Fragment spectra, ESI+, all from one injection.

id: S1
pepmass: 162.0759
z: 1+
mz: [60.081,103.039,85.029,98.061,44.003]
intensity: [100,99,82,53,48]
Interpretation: Likely formula C6H11NO4 ([M+H]+, ion C6H12NO4+). (p = 1.00). Retention 9.3 min. CE 50.
Chance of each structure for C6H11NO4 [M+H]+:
- Aminoadipate, NC(CCCC(=O)O)C(=O)O: 0.20
- 3-aminoadipic acid, NC(CCC(=O)O)CC(=O)O: 0.08
- 6-amino-4-hydroxy-6-oxohexanoic acid, NC(=O)CC(O)CCC(=O)O: 0.03
- not listed: 0.69
Annotated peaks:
- 60.081 C3H10N+ (C3H2O4 lost)
- 85.029 C4H5O2+ (C2H7NO2 lost)
- 98.061 C5H8NO+ (CH2O2 + H2O lost)
- 103.039 C4H7O3+ (C2H5NO lost)

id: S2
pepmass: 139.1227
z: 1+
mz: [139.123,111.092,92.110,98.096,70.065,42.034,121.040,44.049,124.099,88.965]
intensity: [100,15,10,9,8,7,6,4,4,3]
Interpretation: Ion formula C8H15N2+; adduct and structure open. (p = 1.00). Retention 9.3 min. CE 50.
Annotated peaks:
- 42.034 C2H4N+ (C6H11N lost)
- 44.049 C2H6N+ (C6H9N lost)
- 70.065 C4H8N+ (C4H7N lost)
- 98.096 C6H12N+ (C2H3N lost)
- 111.092 C6H11N2+ (C2H4 lost)
- 139.123 precursor

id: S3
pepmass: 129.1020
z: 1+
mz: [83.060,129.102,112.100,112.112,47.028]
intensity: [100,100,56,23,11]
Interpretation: Ion formula C6H13N2O+; adduct and structure open. (p = 1.00). Retention 9.3 min. CE 50.
Chance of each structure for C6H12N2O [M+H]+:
- 1-oxido-4-aza-1-azoniabicyclo[2.2.2]octane, [O-][N+]12CCN(CC1)CC2: 0.21
- 6-hydroxy-1,6-diazabicyclo[3.2.1]octane, ON1CN2CCCC1C2: 0.04
- not listed: 0.75
Annotated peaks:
- 83.060 C4H7N2+ (C2H6O lost)
- 129.102 precursor

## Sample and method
Organism or sample type: Homo sapiens (uninfected)
MS platform: Thermo Orbitrap Exploris 240
Material: red blood cells
Health: uninfected
Dose: 41 µM
Time: 12 h
This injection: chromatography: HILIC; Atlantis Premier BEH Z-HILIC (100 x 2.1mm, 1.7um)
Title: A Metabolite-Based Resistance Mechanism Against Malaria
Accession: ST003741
